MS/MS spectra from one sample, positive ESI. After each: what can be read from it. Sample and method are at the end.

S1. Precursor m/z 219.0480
219.048, 100.0 = C12H11O2S+ (precursor) / 141.001, 96.9 = C6H5O2S+ / 95.049, 64.3 = C6H7O+ / 53.039, 18.2 = C4H5+ / 105.045, 17.6 / 77.039, 2.5 / 55.988, 1.8 / 97.879, 1.6 / 78.952, 1.5
Annotation: Ion C12H11O2S+, likely [M+H]+ of C12H10O2S; structure open. Class: Benzene and substituted derivatives. (p = 1.00). tR 396 s. Collision energy 30.
Ranked candidates for C12H10O2S [M+H]+: Diphenylsulfone, O=S(=O)(c1ccccc1)c1ccccc1 (0.45) | something else (0.55)

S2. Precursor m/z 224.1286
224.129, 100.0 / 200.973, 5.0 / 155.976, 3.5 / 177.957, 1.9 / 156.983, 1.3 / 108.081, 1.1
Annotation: Unknown. tR 397 s. Collision energy 30.

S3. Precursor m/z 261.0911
167.082, 100.0 = C8H11N2O2+ / 150.059, 89.8 = C5H12NO2S+ (piece *NC(CCSC)C(=O)O) / 84.044, 72.8 = C4H6NO+ (piece *C1CCC(=O)N1) / 213.088, 71.1 = C9H13N2O4+ / 104.053, 36.2 = C4H10NS+ / 261.093, 35.8 = C10H17N2O4S+ (precursor) / 130.050, 30.2 = C5H8NO3+ / 133.032, 25.8 = C5H9O2S+ (piece *C(CCSC)C(=O)O) / 56.050, 12.1 / 215.085, 9.3 = C9H15N2O2S+
Annotation: Putatively PyroGlu-Met (C10H16N2O4S, [M+H]+): CSCCC(NC(=O)C1CCC(=O)N1)C(=O)O. (Organic acids and derivatives > Carboxylic acids and derivatives). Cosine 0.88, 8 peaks. tR 397 s. Collision energy 30.

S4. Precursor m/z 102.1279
102.128, 100.0 = C6H16N+ (precursor) / 74.097, 14.8 = C4H12N+ / 60.081, 11.9 = C3H10N+ / 58.066, 6.2 = C3H8N+ / 72.081, 2.4 = C4H10N+ / 74.060, 0.7 / 98.047, 0.6 / 60.978, 0.6 / 60.056, 0.6
Annotation: The ion is C6H16N+. Class: Organonitrogen compounds. (p = 1.00). tR 398 s. Collision energy 30.

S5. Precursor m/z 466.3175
412.286, 100.0 = C26H38NO3+ / 337.253, 52.6 = C24H33O+ / 319.243, 24.6 = C24H31+ / 430.297, 19.6 = C26H40NO4+ / 209.133, 14.1 = C16H17+ / 227.144, 13.2 = C16H19O+ / 76.040, 11.9 = C2H6NO2+ / 158.082, 10.7 = C7H12NO3+ (piece *C(C)CCC(=O)NCC(=O)O) / 213.164, 8.7 = C16H21+ / 227.180, 6.1 = C17H23+ / 199.149, 5.9 = C15H19+ / 225.165, 4.0 / 241.196, 2.6 = C18H25+ / 159.118, 2.6 = C12H15+ / 211.149, 2.5 / 121.101, 2.3 / 81.070, 2.2 / 85.065, 2.1 / 337.299, 2.1 / 201.165, 2.0 / 295.242, 1.9 / 237.162, 1.7 / 171.117, 1.7 / 243.175, 1.7 / 290.176, 1.6 / 88.040, 1.6 / 147.117, 1.6 / 241.159, 1.6
Annotation: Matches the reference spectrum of glycocholic acid. Formula C26H43NO6, ion [M+H]+, structure CC12CCC(O)CC1CC(O)C1C2CC(O)C2(C)C(C(C)CCC(=O)NCC(=O)O)CCC12. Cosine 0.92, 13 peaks. tR 399 s. Collision energy 30.

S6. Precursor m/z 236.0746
219.048, 100.0 = C12H11O2S+ / 141.001, 23.9 = C6H5O2S+ (piece *S(=O)(=O)c1ccccc1) / 190.098, 8.4 / 95.050, 6.3 = C6H7O+ / 98.135, 5.8 / 125.072, 5.6 / 117.068, 5.6
Annotation: Diphenylsulfone, O=S(=O)(c1ccccc1)c1ccccc1; C12H10O2S, [M+NH4]+. No standard was run. Class: Benzene and substituted derivatives. (p = 0.94). tR 399 s. Collision energy 30.
Ranked candidates for C12H10O2S [M+NH4]+: Diphenylsulfone, O=S(=O)(c1ccccc1)c1ccccc1 (0.94) | something else (0.06)

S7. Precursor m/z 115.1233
72.081, 100.0 = C4H10N+ / 55.055, 10.8 = C4H7+ / 115.123, 8.4 = C6H15N2+ (precursor) / 98.096, 8.0 = C6H12N+ / 70.065, 5.5 = C4H8N+ / 50.078, 4.2
Annotation: Ion C6H15N2+, likely [M+H]+ of C6H14N2; structure open. (p = 0.74). tR 399 s. Collision energy 30.
Ranked candidates for C6H14N2 [M+H]+: 2,4,5-trimethylimidazolidine, CC1NC(C)C(C)N1 (0.04) | 2-methyl-1,3-diazepane, CC1NCCCCN1 (0.04) | N'-ethenylbutane-1,4-diamine, C=CNCCCCN (0.04) | 2-(aziridin-1-yl)-2-methylpropan-1-amine, CC(C)(CN)N1CC1 (0.03) | something else (0.85)

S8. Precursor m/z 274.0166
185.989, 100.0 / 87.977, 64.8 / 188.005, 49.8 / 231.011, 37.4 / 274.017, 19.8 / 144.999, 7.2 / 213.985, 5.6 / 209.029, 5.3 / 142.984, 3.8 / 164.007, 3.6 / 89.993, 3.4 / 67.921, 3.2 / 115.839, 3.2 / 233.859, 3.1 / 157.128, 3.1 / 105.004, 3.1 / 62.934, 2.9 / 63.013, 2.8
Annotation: Unassigned. tR 400 s. Collision energy 30.

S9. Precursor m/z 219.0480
219.048, 100.0 = C12H11O2S+ (precursor) / 141.001, 98.4 = C6H5O2S+ / 95.049, 70.3 = C6H7O+ / 105.045, 26.1 / 53.039, 14.1 = C4H5+ / 77.039, 3.8 / 89.060, 2.5 / 119.022, 1.6
Annotation: The ion is C12H11O2S+. Class: Benzene and substituted derivatives. (p = 1.00). tR 400 s. Collision energy 30.

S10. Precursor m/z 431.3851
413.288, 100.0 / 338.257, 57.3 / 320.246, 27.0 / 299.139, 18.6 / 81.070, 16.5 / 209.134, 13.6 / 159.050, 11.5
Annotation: No confident match or formula. tR 401 s. Collision energy 30.

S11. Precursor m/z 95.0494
95.049, 100.0 = C6H7O+ (precursor) / 67.054, 13.9 = C5H7+ / 83.988, 7.4 / 55.013, 6.2
Annotation: The ion is C6H7O+. (p = 0.93). tR 401 s. Collision energy 30.

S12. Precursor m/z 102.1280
102.128, 100.0 = C6H16N+ (precursor) / 74.097, 14.5 = C4H12N+ / 60.081, 10.6 = C3H10N+ / 58.066, 6.1 = C3H8N+ / 72.081, 3.3 = C4H10N+ / 74.060, 0.7 / 97.059, 0.6
Annotation: The ion is C6H16N+. Class: Organonitrogen compounds. (p = 1.00). tR 402 s. Collision energy 30.

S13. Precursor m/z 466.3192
412.286, 100.0 = C26H38NO3+ / 337.253, 48.5 = C24H33O+ / 319.242, 26.7 = C24H31+ / 430.297, 18.8 = C26H40NO4+ / 290.166, 14.3 / 203.071, 13.6 / 227.144, 13.5 = C16H19O+ / 76.040, 12.9 = C2H6NO2+ / 288.160, 11.6 / 209.132, 11.4 = C16H17+ / 213.164, 9.7 = C16H21+ / 204.073, 9.6 / 205.075, 9.2 / 158.081, 9.0 = C7H12NO3+ / 289.163, 7.4 / 241.195, 7.4 = C18H25+ / 199.148, 7.1 = C15H19+ / 227.179, 4.1 = C17H23+ / 107.085, 3.4 / 159.117, 3.3 = C12H15+ / 225.165, 2.8 / 185.134, 2.7 / 293.225, 2.4 / 112.075, 2.1 / 198.113, 2.1 / 121.101, 2.0 / 231.175, 2.0 / 295.244, 2.0
Annotation: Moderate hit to glycocholic acid, CC(CCC(=O)NCC(=O)O)C1CCC2C3C(O)CC4CC(O)CCC4(C)C3CC(O)C12C; C26H43NO6 as [M+H]+. The formula is firmer than the structure. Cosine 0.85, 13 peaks. tR 402 s. Collision energy 30.

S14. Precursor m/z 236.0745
219.048, 100.0 = C12H11O2S+ / 141.001, 21.4 = C6H5O2S+ (piece *S(=O)(=O)c1ccccc1) / 200.870, 9.3 / 95.049, 5.7 = C6H7O+ / 52.913, 5.3
Annotation: Diphenylsulfone, O=S(=O)(c1ccccc1)c1ccccc1; C12H10O2S, [M+NH4]+. No standard was run. Class: Benzene and substituted derivatives. (p = 0.95). tR 402 s. Collision energy 30.
Ranked candidates for C12H10O2S [M+NH4]+: Diphenylsulfone, O=S(=O)(c1ccccc1)c1ccccc1 (0.95) | something else (0.05)

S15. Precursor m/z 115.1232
72.081, 100.0 = C4H10N+ / 55.055, 14.2 = C4H7+ / 98.097, 9.2 = C6H12N+ / 102.893, 4.5 / 81.992, 3.8
Annotation: Ion C6H15N2+, likely [M+H]+ of C6H14N2; structure open. (p = 0.73). tR 403 s. Collision energy 30.
Ranked candidates for C6H14N2 [M+H]+: 2,4,5-trimethylimidazolidine, CC1NC(C)C(C)N1 (0.04) | 2-methyl-1,3-diazepane, CC1NCCCCN1 (0.04) | N'-ethenylbutane-1,4-diamine, C=CNCCCCN (0.04) | 2-(aziridin-1-yl)-2-methylpropan-1-amine, CC(C)(CN)N1CC1 (0.03) | something else (0.85)

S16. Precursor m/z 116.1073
72.081, 100.0 = C4H10N+ / 74.097, 31.5 = C4H12N+ / 116.107, 7.0 = C6H14NO+ (precursor) / 97.959, 6.6
Annotation: The ion is C6H14NO+. (p = 1.00). tR 403 s. Collision energy 30.

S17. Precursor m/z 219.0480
141.001, 100.0 = C6H5O2S+ / 219.048, 96.6 = C12H11O2S+ (precursor) / 95.049, 72.5 = C6H7O+ / 105.045, 22.0 / 53.039, 13.6 = C4H5+ / 120.081, 7.0 / 77.039, 3.4 / 202.123, 2.6 / 72.081, 1.8 / 97.982, 1.6
Annotation: Ion C12H11O2S+, likely [M+H]+ of C12H10O2S; structure open. (p = 1.00). tR 404 s. Collision energy 30.
Ranked candidates for C12H10O2S [M+H]+: Diphenylsulfone, O=S(=O)(c1ccccc1)c1ccccc1 (0.45) | something else (0.55)

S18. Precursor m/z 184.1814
113.108, 100.0 = C6H13N2+ / 72.081, 55.5 = C4H10N+ / 139.124, 10.5 = C8H15N2+ / 184.183, 5.5 = C10H22N3+ (precursor) / 96.081, 4.8 = C6H10N+ / 70.065, 3.3 / 98.097, 3.2 / 141.138, 2.7 / 107.896, 2.3
Annotation: The ion is C10H22N3+. (p = 1.00). tR 404 s. Collision energy 30.

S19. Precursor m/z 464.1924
288.160, 100.0 = C17H22NO3+ / 203.071, 80.0 = C12H11O3+ / 464.190, 29.9 = C23H30NO9+ (precursor) / 126.022, 11.7 / 137.060, 10.4 = C8H9O2+ / 86.097, 3.7 / 215.180, 3.7 / 339.266, 3.7 / 256.900, 3.0 / 84.081, 2.9 / 83.870, 2.5 / 158.097, 2.4
Annotation: Ion C23H30NO9+, likely [M+H]+ of C23H29NO9; structure open. Class: Organooxygen compounds. (p = 0.97). tR 404 s. Collision energy 30.
Ranked candidates for C23H29NO9 [M+H]+: COc1cc(C=CC=CC(=O)N2CCCCC2)ccc1OC1OC(C(=O)O)C(O)C(O)C1O (in silico) (0.21) | COc1ccc(C=CC=CC(=O)N2CCCCC2)cc1OC1OC(C(=O)O)C(O)C(O)C1O (in silico) (0.03) | something else (0.76)

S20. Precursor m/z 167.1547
167.155, 100.0 = C10H19N2+ (precursor) / 125.108, 23.8 = C7H13N2+ / 139.123, 6.0 = C8H15N2+
Annotation: The ion is C10H19N2+. (p = 1.00). tR 405 s. Collision energy 30.

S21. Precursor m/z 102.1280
102.128, 100.0 = C6H16N+ (precursor) / 74.097, 16.8 = C4H12N+ / 60.081, 11.0 = C3H10N+ / 58.065, 6.4 = C3H8N+ / 72.081, 3.4 = C4H10N+ / 74.060, 0.9
Annotation: The ion is C6H16N+. Class: Organonitrogen compounds. (p = 1.00). tR 405 s. Collision energy 30.

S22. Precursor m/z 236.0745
219.048, 100.0 = C12H11O2S+ / 141.001, 31.2 = C6H5O2S+ (piece *S(=O)(=O)c1ccccc1) / 200.864, 9.3 / 95.049, 7.0 = C6H7O+
Annotation: Diphenylsulfone, O=S(=O)(c1ccccc1)c1ccccc1; C12H10O2S, [M+NH4]+. No standard was run. Class: Benzene and substituted derivatives. (p = 0.95). tR 406 s. Collision energy 30.
Ranked candidates for C12H10O2S [M+NH4]+: Diphenylsulfone, O=S(=O)(c1ccccc1)c1ccccc1 (0.95) | something else (0.05)

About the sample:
Instrument: Thermo Q Exactive Plus Orbitrap
Study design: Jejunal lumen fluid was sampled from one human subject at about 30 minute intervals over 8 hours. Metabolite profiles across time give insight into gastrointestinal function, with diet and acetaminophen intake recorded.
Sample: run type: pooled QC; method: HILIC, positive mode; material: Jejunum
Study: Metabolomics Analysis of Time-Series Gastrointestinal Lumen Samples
